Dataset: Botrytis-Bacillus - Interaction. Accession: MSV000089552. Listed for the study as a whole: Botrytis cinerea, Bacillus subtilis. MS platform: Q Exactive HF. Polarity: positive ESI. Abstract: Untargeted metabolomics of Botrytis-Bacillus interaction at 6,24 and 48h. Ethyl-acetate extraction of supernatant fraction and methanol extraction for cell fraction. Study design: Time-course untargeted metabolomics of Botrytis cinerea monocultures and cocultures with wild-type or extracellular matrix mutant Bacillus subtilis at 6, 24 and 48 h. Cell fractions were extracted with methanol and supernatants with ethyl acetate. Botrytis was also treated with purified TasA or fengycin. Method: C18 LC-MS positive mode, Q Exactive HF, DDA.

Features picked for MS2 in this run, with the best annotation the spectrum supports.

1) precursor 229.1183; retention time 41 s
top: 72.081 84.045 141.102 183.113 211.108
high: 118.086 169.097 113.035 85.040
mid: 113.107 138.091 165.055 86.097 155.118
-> Composition C10H17N2O4+; not identified further.
Peaks:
  72.081: C4H10N+
  84.045: C4H6NO+
  85.040: C3H5N2O+
  86.097: C5H12N+
  113.035: C4H5N2O2+
  113.107: C6H13N2+
  118.086: C5H12NO2+
  138.091: C8H12NO+ (C2H5NO3 lost)
  141.102: C7H13N2O+ (C3H4O3 lost)
  155.118: C8H15N2O+ (C2H2O3 lost)
  165.055: C9H9O3+ (CH8N2O lost)
  169.097: C8H13N2O2+ (C2H4O2 lost)
  183.113: C9H15N2O2+ (CH2O2 lost)
  211.108: C10H15N2O3+ (H2O lost)
Chance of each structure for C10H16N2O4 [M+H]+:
  Pyroglutamylvaline, CC(C)C(NC(=O)C1CCC(=O)N1)C(=O)O (0.29)
  3-(3,6-dioxo-5-propan-2-ylpiperazin-2-yl)propanoic acid, CC(C)C1NC(=O)C(CCC(=O)O)NC1=O (0.07)
  other (0.64)

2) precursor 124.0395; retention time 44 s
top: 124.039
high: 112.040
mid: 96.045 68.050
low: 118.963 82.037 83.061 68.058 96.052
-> Composition C6H6NO2+; not identified further.
Peaks:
  68.050: C4H6N+ (C2O2 lost)
  96.045: C5H6NO+ (CO lost)
  124.039: C6H6NO2+ precursor
Chance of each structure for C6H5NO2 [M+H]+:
  5-hydroxypyridine-2-carbaldehyde, O=Cc1ccc(O)cn1 (0.10)
  3-hydroxypyridine-2-carbaldehyde, O=Cc1ncccc1O (0.04)
  4-oxo-1H-pyridine-2-carbaldehyde, O=Cc1cc(=O)cc[nH]1 (0.04)
  [1,3]dioxolo[4,5-b]pyridine, c1cnc2c(c1)OCO2 (0.04)
  other (0.78)

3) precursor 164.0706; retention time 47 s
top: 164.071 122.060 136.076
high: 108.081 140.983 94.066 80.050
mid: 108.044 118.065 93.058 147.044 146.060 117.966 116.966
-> Composition C9H10NO2+; not identified further.
Peaks:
  80.050: C5H6N+ (C4H4O2 lost)
  93.058: C6H7N+•
  94.066: C6H8N+ (C3H2O2 lost)
  108.044: C6H6NO+ (C3H4O lost)
  108.081: C7H10N+ (C2O2 lost)
  118.065: C8H8N+ (CH2O2 lost)
  122.060: C7H8NO+ (C2H2O lost)
  136.076: C8H10NO+ (CO lost)
  146.060: C9H8NO+ (H2O lost)
  147.044: C9H7O2+ (NH3 lost)
  164.071: C9H10NO2+ precursor

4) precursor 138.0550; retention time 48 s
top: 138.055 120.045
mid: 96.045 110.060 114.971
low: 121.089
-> Composition C7H8NO2+; not identified further.
Peaks:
  96.045: C5H6NO+ (C2H2O lost)
  110.060: C6H8NO+ (CO lost)
  120.045: C7H6NO+ (H2O lost)
  138.055: C7H8NO2+ precursor

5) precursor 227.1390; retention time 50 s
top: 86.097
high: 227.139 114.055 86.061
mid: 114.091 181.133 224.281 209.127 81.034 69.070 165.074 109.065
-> C11H19N2O3+; most likely C11H18N2O3 as [M+H]+. No structure assigned. Class: Carboxylic acids and derivatives.
Peaks:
  69.070: C5H9+
  81.034: C5H5O+
  86.061: C4H8NO+
  86.097: C5H12N+
  109.065: C7H9O+
  114.055: C5H8NO2+
  114.091: C6H12NO+
  181.133: C10H17N2O+ (CH2O2 lost)
  227.139: C11H19N2O3+ precursor
Chance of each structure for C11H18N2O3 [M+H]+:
  CC(C)CC1NC(=O)C2C(O)CCN2C1=O (0.07)
  cyclo(L-Leu-L-4-Hyp), CC(C)CC1NC(=O)C2CC(O)CN2C1=O (0.06)
  CC(C)CC1N=C(O)C2CCC(O)N2C1=O (0.04)
  other (0.83)

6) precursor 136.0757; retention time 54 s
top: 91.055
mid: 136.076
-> Composition C8H10NO+; not identified further. Possibly formed in the source.
Peaks:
  91.055: C7H7+ (CH3NO lost)
  136.076: C8H10NO+ precursor

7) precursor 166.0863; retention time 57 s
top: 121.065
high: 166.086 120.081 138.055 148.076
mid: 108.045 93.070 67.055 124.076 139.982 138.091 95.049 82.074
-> Composition C9H12NO2+; not identified further.
Peaks:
  67.055: C5H7+ (C4H5NO2 lost)
  93.070: C7H9+ (C2H3NO2 lost)
  95.049: C6H7O+ (C3H5NO lost)
  108.045: C6H6NO+ (C3H6O lost)
  120.081: C8H10N+ (CH2O2 lost)
  121.065: C8H9O+ (CH3NO lost)
  124.076: C7H10NO+ (C2H2O lost)
  138.055: C7H8NO2+ (C2H4 lost)
  138.091: C8H12NO+ (CO lost)
  148.076: C9H10NO+ (H2O lost)
  166.086: C9H12NO2+ precursor

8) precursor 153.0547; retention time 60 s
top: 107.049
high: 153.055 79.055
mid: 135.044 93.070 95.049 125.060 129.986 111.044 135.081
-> Composition C8H9O3+; not identified further. Class: Phenols.
Peaks:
  79.055: C6H7+ (C2H2O3 lost)
  95.049: C6H7O+ (C2H2O2 lost)
  107.049: C7H7O+ (CH2O2 lost)
  111.044: C6H7O2+ (C2H2O lost)
  125.060: C7H9O2+ (CO lost)
  135.044: C8H7O2+ (H2O lost)
  153.055: C8H9O3+ precursor

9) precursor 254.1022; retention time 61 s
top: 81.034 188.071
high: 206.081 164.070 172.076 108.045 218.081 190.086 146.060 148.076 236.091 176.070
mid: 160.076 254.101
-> C12H16NO5+; most likely C12H15NO5 as [M+H]+. No structure assigned.
Peaks:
  81.034: C5H5O+
  108.045: C6H6NO+
  146.060: C9H8NO+
  148.076: C9H10NO+
  160.076: C10H10NO+ (C2H6O4 lost)
  164.070: C9H10NO2+ (C3H6O3 lost)
  172.076: C11H10NO+ (CH6O4 lost)
  176.070: C10H10NO2+ (C2H6O3 lost)
  188.071: C11H10NO2+ (CH6O3 lost)
  190.086: C11H12NO2+ (CH2O2 + H2O lost)
  206.081: C11H12NO3+ (CH4O2 lost)
  218.081: C12H12NO3+ (2 H2O lost)
  254.101: C12H16NO5+ precursor
Chance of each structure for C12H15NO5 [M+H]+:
  O=Cc1ccc2n1CC1(CC(O)C(CO)O1)OC2 (0.27)
  O=Cc1ccc2n1CC1(CC(O)C(O)CO1)OC2 (0.15)
  O=Cc1ccc2n1CC1(CC2)OC(O)C(CO)O1 (0.05)
  other (0.53)

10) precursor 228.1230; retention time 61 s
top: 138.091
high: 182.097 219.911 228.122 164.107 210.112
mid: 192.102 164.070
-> Composition C11H18NO4+; not identified further.
Peaks:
  138.091: C8H12NO+ (C3H6O3 lost)
  164.070: C9H10NO2+ (C2H8O2 lost)
  164.107: C10H14NO+ (CH2O2 + H2O lost)
  192.102: C11H14NO2+ (2 H2O lost)
  228.122: C11H18NO4+ precursor
Chance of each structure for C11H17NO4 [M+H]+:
  CCOC(=O)C1C(=O)N2CCCCC2C1O (0.20)
  CC(C)C1OCN2C(=O)C(C)C(O)C12C=O (0.07)
  other (0.73)

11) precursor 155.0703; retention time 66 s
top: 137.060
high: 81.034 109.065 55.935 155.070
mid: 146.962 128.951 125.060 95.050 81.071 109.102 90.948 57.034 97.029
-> C8H11O3+; most likely C8H10O3 as [M+H]+. No structure assigned.
Peaks:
  57.034: C3H5O+ (C5H6O2 lost)
  81.034: C5H5O+ (C3H6O2 lost)
  81.071: C6H9+ (C2H2O3 lost)
  95.050: C6H7O+ (C2H4O2 lost)
  97.029: C5H5O2+ (C3H6O lost)
  109.065: C7H9O+ (CH2O2 lost)
  125.060: C7H9O2+ (CH2O lost)
  137.060: C8H9O2+ (H2O lost)
  155.070: C8H11O3+ precursor

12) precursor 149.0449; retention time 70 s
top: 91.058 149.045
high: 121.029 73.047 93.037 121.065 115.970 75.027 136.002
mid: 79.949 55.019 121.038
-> Unassigned.

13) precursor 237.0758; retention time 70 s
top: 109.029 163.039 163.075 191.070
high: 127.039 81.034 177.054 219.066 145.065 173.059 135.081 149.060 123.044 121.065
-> C12H13O5+; most likely C12H12O5 as [M+H]+. No structure assigned.
Peaks:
  81.034: C5H5O+
  109.029: C6H5O2+
  121.065: C8H9O+
  123.044: C7H7O2+
  127.039: C6H7O3+
  135.081: C9H11O+
  145.065: C10H9O+ (C2H4O4 lost)
  149.060: C9H9O2+ (C3H4O3 lost)
  163.039: C9H7O3+ (C3H6O2 lost)
  163.075: C10H11O2+ (C2H2O3 lost)
  173.059: C11H9O2+ (CH2O2 + H2O lost)
  177.054: C10H9O3+ (C2H4O2 lost)
  219.066: C12H11O4+ (H2O lost)

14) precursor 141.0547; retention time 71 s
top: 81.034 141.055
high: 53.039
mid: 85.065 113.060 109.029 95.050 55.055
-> C7H9O3+; most likely C7H8O3 as [M+H]+. No structure assigned.
Peaks:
  53.039: C4H5+ (C3H4O3 lost)
  55.055: C4H7+ (C3H2O3 lost)
  81.034: C5H5O+ (C2H4O2 lost)
  85.065: C5H9O+ (C2O2 lost)
  95.050: C6H7O+ (CH2O2 lost)
  109.029: C6H5O2+ (CH4O lost)
  113.060: C6H9O2+ (CO lost)
  141.055: C7H9O3+ precursor
Chance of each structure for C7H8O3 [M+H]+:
  COCc1ccc(C=O)o1 (0.15)
  4-methoxycyclohex-4-ene-1,2-dione, COC1=CCC(=O)C(=O)C1 (0.04)
  4-methoxycyclohex-4-ene-1,3-dione, COC1=CCC(=O)CC1=O (0.03)
  other (0.78)

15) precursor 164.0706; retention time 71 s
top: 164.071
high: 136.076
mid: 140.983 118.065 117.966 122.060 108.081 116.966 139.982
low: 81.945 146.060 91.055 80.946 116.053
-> Composition C9H10NO2+; not identified further.
Peaks:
  91.055: C7H7+ (C2H3NO2 lost)
  108.081: C7H10N+ (C2O2 lost)
  118.065: C8H8N+ (CH2O2 lost)
  122.060: C7H8NO+ (C2H2O lost)
  136.076: C8H10NO+ (CO lost)
  146.060: C9H8NO+ (H2O lost)
  164.071: C9H10NO2+ precursor

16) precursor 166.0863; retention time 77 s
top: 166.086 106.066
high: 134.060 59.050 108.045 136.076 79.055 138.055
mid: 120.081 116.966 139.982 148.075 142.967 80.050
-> Composition C9H12NO2+; not identified further.
Peaks:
  59.050: C3H7O+
  79.055: C6H7+ (C3H5NO2 lost)
  80.050: C5H6N+ (C4H6O2 lost)
  106.066: C7H8N+ (C2H4O2 lost)
  108.045: C6H6NO+ (C3H6O lost)
  120.081: C8H10N+ (CH2O2 lost)
  134.060: C8H8NO+ (CH4O lost)
  136.076: C8H10NO+ (CH2O lost)
  138.055: C7H8NO2+ (C2H4 lost)
  148.075: C9H10NO+ (H2O lost)
  166.086: C9H12NO2+ precursor

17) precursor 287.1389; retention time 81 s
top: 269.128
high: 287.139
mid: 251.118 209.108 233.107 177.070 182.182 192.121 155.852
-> C16H19N2O3+; most likely C16H18N2O3 as [M+H]+. No structure assigned. Class: Harmala alkaloids.
Peaks:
  177.070: C14H9+
  209.108: C14H13N2+ (C2H6O3 lost)
  233.107: C16H13N2+ (3 H2O lost)
  251.118: C16H15N2O+ (2 H2O lost)
  269.128: C16H17N2O2+ (H2O lost)
  287.139: C16H19N2O3+ precursor
Chance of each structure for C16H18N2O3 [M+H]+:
  OCC(O)C(O)CCc1nccc2c1[nH]c1ccccc12 (in silico) (0.11)
  other (0.89)

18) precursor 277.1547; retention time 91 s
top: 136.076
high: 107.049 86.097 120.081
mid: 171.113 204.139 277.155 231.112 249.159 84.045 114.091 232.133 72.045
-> Composition C15H21N2O3+; not identified further. Class: Carboxylic acids and derivatives.
Peaks:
  72.045: C3H6NO+
  84.045: C4H6NO+
  86.097: C5H12N+
  107.049: C7H7O+
  114.091: C6H12NO+
  120.081: C8H10N+
  136.076: C8H10NO+
  171.113: C8H15N2O2+
  204.139: C13H18NO+ (C2H3NO2 lost)
  231.112: C13H15N2O2+ (C2H6O lost)
  232.133: C14H18NO2+ (CH3NO lost)
  277.155: C15H21N2O3+ precursor
Chance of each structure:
  Cyclo(Tyr-Leu), CC(C)CC1NC(=O)C(Cc2ccc(O)cc2)NC1=O as [M+H]+ (0.22)
  CCC(C)C1NC(=O)C(Cc2ccc(O)cc2)NC1=O as [M+H]+ (0.21)
  H-Leu-Tyr-OH, CC(C)CC(N)C(=O)NC(Cc1ccc(O)cc1)C(=O)O as [M+H-H2O]+ (0.03)
  other (0.54)

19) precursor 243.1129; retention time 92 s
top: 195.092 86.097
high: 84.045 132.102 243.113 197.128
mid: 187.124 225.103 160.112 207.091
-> C14H15N2O2+; most likely C14H14N2O2 as [M+H]+. No structure assigned.
Peaks:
  84.045: C4H6NO+
  160.112: C11H14N+ (C3HNO2 lost)
  187.124: C12H15N2+ (C2O2 lost)
  195.092: C13H11N2+ (CH4O2 lost)
  225.103: C14H13N2O+ (H2O lost)
  243.113: C14H15N2O2+ precursor
Chance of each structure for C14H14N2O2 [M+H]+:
  Fusarindole C, OCCC(O)c1nccc2c1[nH]c1ccccc12 (0.48)
  [3-(hydroxymethyl)-9-methylpyrido[3,4-b]indol-4-yl]methanol, Cn1c2ccccc2c2c(CO)c(CO)ncc21 (0.03)
  other (0.49)

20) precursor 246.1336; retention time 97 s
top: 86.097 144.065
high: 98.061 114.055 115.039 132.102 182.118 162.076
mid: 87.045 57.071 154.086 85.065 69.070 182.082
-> C11H20NO5+; most likely C11H19NO5 as [M+H]+. No structure assigned. Class: Carboxylic acids and derivatives.
Peaks:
  57.071: C4H9+
  69.070: C5H9+
  85.065: C5H9O+
  86.097: C5H12N+
  87.045: C4H7O2+
  98.061: C5H8NO+
  114.055: C5H8NO2+
  115.039: C5H7O3+
  132.102: C6H14NO2+
  144.065: C6H10NO3+
  154.086: C8H12NO2+ (C3H8O3 lost)
  162.076: C6H12NO4+ (C5H8O lost)
  182.082: C9H12NO3+ (C2H8O2 lost)
  182.118: C10H16NO2+ (CH2O2 + H2O lost)

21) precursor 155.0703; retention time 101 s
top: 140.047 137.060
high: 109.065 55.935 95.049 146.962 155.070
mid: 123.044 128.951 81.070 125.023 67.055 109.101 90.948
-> C8H11O3+; most likely C8H10O3 as [M+H]+. No structure assigned.
Peaks:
  67.055: C5H7+ (C3H4O3 lost)
  81.070: C6H9+ (C2H2O3 lost)
  95.049: C6H7O+ (C2H4O2 lost)
  109.065: C7H9O+ (CH2O2 lost)
  123.044: C7H7O2+ (CH4O lost)
  125.023: C6H5O3+ (C2H6 lost)
  137.060: C8H9O2+ (H2O lost)
  140.047: C7H8O3+•
  155.070: C8H11O3+ precursor

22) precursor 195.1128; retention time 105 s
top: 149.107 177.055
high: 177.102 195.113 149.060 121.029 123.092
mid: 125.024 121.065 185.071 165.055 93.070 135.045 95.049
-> Composition C10H15N2O2+; not identified further.
Peaks:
  93.070: C7H9+
  95.049: C6H7O+
  121.029: C7H5O2+ (C3H10N2 lost)
  121.065: C8H9O+ (C2H6N2O lost)
  123.092: C7H11N2+ (C3H4O2 lost)
  135.045: C8H7O2+ (C2H8N2 lost)
  149.060: C9H9O2+ (CH6N2 lost)
  149.107: C9H13N2+ (CH2O2 lost)
  177.102: C10H13N2O+ (H2O lost)
  195.113: C10H15N2O2+ precursor
Chance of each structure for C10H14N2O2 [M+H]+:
  3-ethyl-4-(1H-imidazol-5-ylmethyl)oxolan-2-one, CCC1C(=O)OCC1Cc1cnc[nH]1 (0.10)
  other (0.90)

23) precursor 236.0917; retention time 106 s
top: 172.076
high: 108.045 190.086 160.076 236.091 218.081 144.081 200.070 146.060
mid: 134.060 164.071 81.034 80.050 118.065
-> Composition C12H14NO4+; not identified further.
Peaks:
  80.050: C5H6N+
  81.034: C5H5O+
  108.045: C6H6NO+
  118.065: C8H8N+
  134.060: C8H8NO+
  144.081: C10H10N+ (C2H4O4 lost)
  146.060: C9H8NO+ (C3H6O3 lost)
  160.076: C10H10NO+ (C2H4O3 lost)
  164.071: C9H10NO2+ (C3H4O2 lost)
  172.076: C11H10NO+ (CH2O2 + H2O lost)
  190.086: C11H12NO2+ (CH2O2 lost)
  218.081: C12H12NO3+ (H2O lost)
  236.091: C12H14NO4+ precursor

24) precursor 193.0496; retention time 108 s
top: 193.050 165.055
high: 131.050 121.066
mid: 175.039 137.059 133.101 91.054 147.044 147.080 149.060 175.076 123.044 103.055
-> Composition C10H9O4+; not identified further.
Peaks:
  91.054: C7H7+
  103.055: C8H7+ (C2H2O4 lost)
  121.066: C8H9O+ (C2O3 lost)
  123.044: C7H7O2+ (C3H2O2 lost)
  131.050: C9H7O+ (CH2O3 lost)
  137.059: C8H9O2+ (C2O2 lost)
  147.044: C9H7O2+ (CH2O2 lost)
  149.060: C9H9O2+ (CO2 lost)
  165.055: C9H9O3+ (CO lost)
  175.039: C10H7O3+ (H2O lost)
  193.050: C10H9O4+ precursor

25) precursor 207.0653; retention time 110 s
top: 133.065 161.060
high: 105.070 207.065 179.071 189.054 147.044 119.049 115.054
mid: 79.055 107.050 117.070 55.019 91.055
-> Composition C11H11O4+; not identified further.
Peaks:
  55.019: C3H3O+
  79.055: C6H7+
  91.055: C7H7+
  105.070: C8H9+
  107.050: C7H7O+
  115.054: C9H7+ (C2H4O4 lost)
  117.070: C9H9+ (C2H2O4 lost)
  119.049: C8H7O+ (C3H4O3 lost)
  133.065: C9H9O+ (C2H2O3 lost)
  147.044: C9H7O2+ (C2H4O2 lost)
  161.060: C10H9O2+ (CH2O2 lost)
  179.071: C10H11O3+ (CO lost)
  189.054: C11H9O3+ (H2O lost)
  207.065: C11H11O4+ precursor

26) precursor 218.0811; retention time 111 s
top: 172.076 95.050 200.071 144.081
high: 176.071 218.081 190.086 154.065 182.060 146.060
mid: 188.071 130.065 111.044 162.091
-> Composition C12H12NO3+; not identified further.
Peaks:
  95.050: C6H7O+
  111.044: C6H7O2+
  130.065: C9H8N+ (C3H4O3 lost)
  144.081: C10H10N+ (C2H2O3 lost)
  146.060: C9H8NO+ (C3H4O2 lost)
  154.065: C11H8N+ (CH2O2 + H2O lost)
  162.091: C10H12NO+ (C2O2 lost)
  172.076: C11H10NO+ (CH2O2 lost)
  176.071: C10H10NO2+ (C2H2O lost)
  182.060: C12H8NO+ (2 H2O lost)
  188.071: C11H10NO2+ (CH2O lost)
  190.086: C11H12NO2+ (CO lost)
  200.071: C12H10NO2+ (H2O lost)
  218.081: C12H12NO3+ precursor

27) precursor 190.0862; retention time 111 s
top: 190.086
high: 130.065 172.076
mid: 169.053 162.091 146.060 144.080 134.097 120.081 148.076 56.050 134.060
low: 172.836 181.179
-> Composition C11H12NO2+; not identified further. Possibly formed in the source.
Peaks:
  56.050: C3H6N+
  120.081: C8H10N+ (C3H2O2 lost)
  130.065: C9H8N+ (C2H4O2 lost)
  134.060: C8H8NO+ (C3H4O lost)
  134.097: C9H12N+ (C2O2 lost)
  144.080: C10H10N+ (CH2O2 lost)
  146.060: C9H8NO+ (C2H4O lost)
  148.076: C9H10NO+ (C2H2O lost)
  162.091: C10H12NO+ (CO lost)
  172.076: C11H10NO+ (H2O lost)
  190.086: C11H12NO2+ precursor

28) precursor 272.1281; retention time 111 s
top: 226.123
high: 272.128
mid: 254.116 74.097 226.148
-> C16H18NO3+; most likely C16H17NO3 as [M+H]+. No structure assigned.
Peaks:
  74.097: C4H12N+
  226.123: C15H16NO+ (CH2O2 lost)
  272.128: C16H18NO3+ precursor

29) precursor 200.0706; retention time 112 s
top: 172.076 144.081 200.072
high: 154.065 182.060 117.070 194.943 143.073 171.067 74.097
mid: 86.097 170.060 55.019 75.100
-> Composition C12H10NO2+; not identified further.
Peaks:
  55.019: C3H3O+
  117.070: C9H9+ (C3HNO2 lost)
  143.073: C10H9N+•
  144.081: C10H10N+ (C2O2 lost)
  154.065: C11H8N+ (CH2O2 lost)
  170.060: C11H8NO+ (CH2O lost)
  171.067: C11H9NO+•
  172.076: C11H10NO+ (CO lost)
  182.060: C12H8NO+ (H2O lost)
  200.072: C12H10NO2+ precursor

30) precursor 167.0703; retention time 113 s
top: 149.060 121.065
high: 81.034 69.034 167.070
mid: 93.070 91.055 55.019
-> C9H11O3+; most likely C9H10O3 as [M+H]+. No structure assigned.
Peaks:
  55.019: C3H3O+
  69.034: C4H5O+ (C5H6O2 lost)
  81.034: C5H5O+ (C4H6O2 lost)
  91.055: C7H7+ (C2H4O3 lost)
  93.070: C7H9+ (C2H2O3 lost)
  121.065: C8H9O+ (CH2O2 lost)
  149.060: C9H9O2+ (H2O lost)
  167.070: C9H11O3+ precursor

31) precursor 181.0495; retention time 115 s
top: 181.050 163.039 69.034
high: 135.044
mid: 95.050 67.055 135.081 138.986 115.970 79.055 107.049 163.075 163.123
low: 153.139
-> C9H9O4+; most likely C9H8O4 as [M+H]+. No structure assigned.
Peaks:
  67.055: C5H7+
  69.034: C4H5O+
  79.055: C6H7+
  95.050: C6H7O+ (C3H2O3 lost)
  107.049: C7H7O+ (C2H2O3 lost)
  135.044: C8H7O2+ (CH2O2 lost)
  163.039: C9H7O3+ (H2O lost)
  181.050: C9H9O4+ precursor

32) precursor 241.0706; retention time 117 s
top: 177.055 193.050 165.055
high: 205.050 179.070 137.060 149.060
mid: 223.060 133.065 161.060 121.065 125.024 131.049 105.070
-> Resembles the [M+H]+ spectrum of Asperochrin F (CC1OC(=O)c2c(ccc(O)c2O)C1O, m/z 211.0601); the precursor differs by +CH2O. So [M+H]+ of C11H12O6. The scaffold is a hypothesis.
Peaks:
  121.065: C8H9O+
  137.060: C8H9O2+
  149.060: C9H9O2+ (C2H4O4 lost)
  165.055: C9H9O3+ (C2H4O3 lost)
  177.055: C10H9O3+ (CH2O2 + H2O lost)
  193.050: C10H9O4+ (CH4O2 lost)
  205.050: C11H9O4+ (2 H2O lost)
  223.060: C11H11O5+ (H2O lost)

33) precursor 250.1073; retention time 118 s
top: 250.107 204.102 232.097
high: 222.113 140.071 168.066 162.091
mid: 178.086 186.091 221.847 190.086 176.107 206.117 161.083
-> Composition C13H16NO4+; not identified further.
Peaks:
  140.071: C7H10NO2+
  162.091: C10H12NO+ (C3H4O3 lost)
  168.066: C8H10NO3+ (C5H6O lost)
  176.107: C11H14NO+ (C2H2O3 lost)
  178.086: C10H12NO2+ (C3H4O2 lost)
  186.091: C12H12NO+ (CH2O2 + H2O lost)
  190.086: C11H12NO2+ (C2H4O2 lost)
  204.102: C12H14NO2+ (CH2O2 lost)
  206.117: C12H16NO2+ (CO2 lost)
  222.113: C12H16NO3+ (CO lost)
  232.097: C13H14NO3+ (H2O lost)
  250.107: C13H16NO4+ precursor
